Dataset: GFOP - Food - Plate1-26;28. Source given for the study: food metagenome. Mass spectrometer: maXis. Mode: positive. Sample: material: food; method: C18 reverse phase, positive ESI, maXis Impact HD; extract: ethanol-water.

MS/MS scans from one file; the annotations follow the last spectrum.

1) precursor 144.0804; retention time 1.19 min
• 89.0392;5% [C7H5+ loss of C3H5N]
• 90.0473;4%
• 91.0544;18% [C7H7+ loss of C3H3N]
• 103.0540;2%
• 105.0463;3%
• 113.0283;3%
• 115.0534;58% [C9H7+ loss of CH3N]
• 116.0591;14%
• 117.0586;42%
• 118.0634;6%
• 126.0471;3%
• 127.0539;6% [C10H7+ loss of NH3]
• 128.0506;9%
• 129.0508;5%
• 142.0656;15%
• 144.0806;100% [C10H10N+ precursor]
2) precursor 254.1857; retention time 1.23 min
• 83.0598;3%
• 91.0546;8% [C7H7+]
• 95.0602;100% [C5H7N2+]
• 96.0634;7%
• 110.0716;12% [C5H8N3+]
• 112.0865;72% [C5H10N3+]
• 113.0880;4%
• 119.0465;3%
• 120.0825;6%
• 136.0742;11% [C8H10NO+]
• 156.0767;11% [C6H10N3O2+ loss of C7H14]
• 236.1740;25% [C13H22N3O+ loss of H2O]
• 254.1869;7% [C13H24N3O2+ precursor]
3) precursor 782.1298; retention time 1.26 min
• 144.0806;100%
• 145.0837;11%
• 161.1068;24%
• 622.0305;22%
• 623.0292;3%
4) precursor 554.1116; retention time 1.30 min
• 95.0137;19%
• 107.9943;20%
• 125.0600;25% [C7H9O2+]
• 130.0499;66% [C5H8NO3+]
• 145.0688;9%
• 153.0547;100% [C8H9O3+]
• 154.0599;10%
• 162.0221;26%
• 174.0031;10%
• 177.0327;21%
• 201.9989;15%
• 211.0201;71%
• 215.0545;60%
• 216.0586;9%
• 248.0943;17%
• 251.0520;15%
• 265.0314;24%
• 265.1199;9%
• 319.1354;10%
• 322.0426;55%
• 323.0378;13%
• 324.0382;9%
• 332.0279;12%
• 407.0577;9%
• 425.0674;62% [C12H18N4O11P+]
• 426.0668;13%
• 479.0787;18% [C15H20N4O12P+ loss of C2H5NO2]
• 554.1063;10% [C17H25N5O14P+ precursor]
5) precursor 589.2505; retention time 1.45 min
• 120.0802;28% [C8H10N+]
• 130.0487;6% [C5H8NO3+]
• 149.0606;3%
• 166.0861;84% [C9H12NO2+]
• 167.0895;9%
• 188.0704;4%
• 232.0967;9% [C13H14NO3+]
• 278.1017;15% [C14H16NO5+]
• 295.1286;100% [C14H19N2O5+]
• 296.1309;16%
6) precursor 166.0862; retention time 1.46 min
• 91.0534;6% [C7H7+ benzyl/tropylium]
• 93.0686;4% [C7H9+ loss of C2H3NO2]
• 95.0488;5% [C6H7O+ loss of C3H5NO]
• 103.0541;72% [C8H7+ loss of CH5NO2]
• 104.0585;4%
• 105.0450;8%
• 107.0483;4% [C7H7O+ loss of C2H5NO]
• 118.0610;3%
• 120.0800;100% [C8H10N+ phenylalanine immonium]
• 121.0830;10%
• 123.0445;13%
7) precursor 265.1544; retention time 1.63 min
• 84.0799;3%
• 103.0540;8% [C8H7+]
• 105.0344;8% [C7H5O+]
• 112.1120;15% [C7H14N+]
• 120.0803;100% [C8H10N+]
• 121.0838;5%
• 123.0439;92% [C7H7O2+]
• 124.0465;4%
• 129.1367;5% [C7H17N2+]
• 137.0520;3%
• 222.1113;19% [C12H16NO3+ loss of C2H5N]
8) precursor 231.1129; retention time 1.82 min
• 118.0645;5% [C8H8N+]
• 130.0649;18% [C9H8N+ indolylmethyl (quinolinium)]
• 143.0719;39%
• 144.0794;9% [C10H10N+ loss of C3H5NO2]
• 146.0595;7% [C9H8NO+ loss of C4H7NO]
• 154.0668;10%
• 156.0805;11% [C11H10N+ loss of C2H5NO2]
• 157.0883;9%
• 158.0961;100% [C11H12N+ loss of C2H3NO2]
• 159.0996;11%
• 167.0725;3%
• 168.0808;26% [C12H10N+ loss of CH5NO2]
• 169.0876;5%
• 188.0701;4% [C11H10NO2+ loss of C2H5N]
• 214.0841;3% [C13H12NO2+ loss of NH3]
9) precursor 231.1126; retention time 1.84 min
• 118.0650;5% [C8H8N+]
• 130.0648;21% [C9H8N+ indolylmethyl (quinolinium)]
• 143.0726;47%
• 144.0786;11%
• 146.0586;11% [C9H8NO+ loss of C4H7NO]
• 154.0649;12% [C11H8N+ loss of C2H7NO2]
• 155.0708;3%
• 156.0805;12% [C11H10N+ loss of C2H5NO2]
• 157.0876;12%
• 158.0961;100% [C11H12N+ loss of C2H3NO2]
• 159.0991;10%
• 167.0729;5%
• 168.0800;28% [C12H10N+ loss of CH5NO2]
• 169.0860;8%
• 188.0687;4% [C11H10NO2+ loss of C2H5N]
• 214.0873;3%
10) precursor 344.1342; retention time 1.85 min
• 85.0281;4%
• 119.0486;6% [C8H7O+]
• 123.0445;3%
• 135.0437;10% [C8H7O2+]
• 145.0277;9% [C9H5O2+]
• 147.0437;100% [C9H7O2+]
• 148.0470;9%
• 163.0387;65% [C9H7O3+]
• 164.0416;6%
• 165.0544;21% [C9H9O3+]
11) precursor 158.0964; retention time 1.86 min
• 115.0540;9% [C9H7+ loss of C2H5N]
• 116.0619;5%
• 117.0566;10%
• 130.0635;7% [C9H8N+ loss of C2H4]
• 142.0645;9% [C10H8N+ loss of CH4]
• 143.0727;100%
• 144.0767;11%
• 156.0821;7%
• 158.0961;15% [C11H12N+ precursor]
12) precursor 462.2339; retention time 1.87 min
• 119.0864;6%
• 135.0796;16% [C9H11O+]
• 145.0999;6% [C11H13+]
• 147.0800;8% [C10H11O+]
• 159.0800;7% [C11H11O+]
• 159.1160;10% [C12H15+]
• 161.0954;15% [C11H13O+]
• 165.0910;8% [C10H13O2+]
• 173.0936;5%
• 173.1322;8% [C13H17+]
• 175.0748;17% [C11H11O2+]
• 175.1108;10% [C12H15O+]
• 187.1105;22% [C13H15O+]
• 189.0916;10% [C12H13O2+]
• 193.0867;6%
• 199.1106;12% [C14H15O+]
• 201.1275;14% [C14H17O+]
• 203.1069;19% [C13H15O2+]
• 205.1220;5% [C13H17O2+]
• 211.1117;13% [C15H15O+]
• 217.1220;18% [C14H17O2+]
• 219.1364;6% [C14H19O2+]
• 229.1224;17% [C15H17O2+]
• 231.1131;6%
• 247.1324;54% [C15H19O3+]
• 248.1370;12%
• 265.1432;100% [C15H21O4+]
• 266.1469;18%

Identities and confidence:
1 (144.0804): Composition C10H10N+; not identified further. Confidence 1.00.
2 (254.1857): Composition C13H24N3O2+; not identified further.
3 (782.1298): Not annotated.
4 (554.1116): Level 4: C17H24N5O14P | [M+H]+.
5 (589.2505): Composition C28H37N4O10+; not identified further.
6 (166.0862): Putatively Phenylalanine (C9H11NO2, [M+H]+): OC(=O)C(N)Cc1ccccc1 Co-elutes with 5, which gives this ion as a fragment: possibly formed in the source.
7 (265.1544): Ion C14H21N2O3+, likely [M+H]+ of C14H20N2O3; structure open. Likely class: Carboxylic acids and derivatives. Confidence 0.92.
8 (231.1129): [M+H]+, C13H14N2O2, CC1NC(C(=O)O)Cc2c1[nH]c1ccccc21, Tetrahydroharman-3-carboxylic acid [level 2]
9 (231.1126): Level 2: Tetrahydroharman-3-carboxylic acid | C13H14N2O2 | [M+H]+ | [nH]1c2c(c3ccccc13)CC(C(=O)O)NC2C
10 (344.1342): Ion C15H22NO8+, likely [M+NH4]+ of C15H18O8; structure open. Confidence 0.90.
11 (158.0964): Composition C11H12N+; not identified further. May be an in-source fragment.
12 (462.2339): Ion C21H36NO10+, likely [M+NH4]+ of C21H32O10; structure open. Likely class: Prenol lipids. Confidence 0.98.
Candidates for C21H32O10 [M+NH4]+, with the chance of each: dihydrophaseic acid 4-O-glucoside, CC(C=CC1(O)C2(C)COC1(C)CC(OC1OC(CO)C(O)C(O)C1O)C2)=CC(=O)O: 0.27; CC1C2(OC3OC(CO)C(O)C(O)C3O)CC34CC(=O)OC3(CC(O)C4C)C1(C)CO2: 0.05; none of these: 0.68
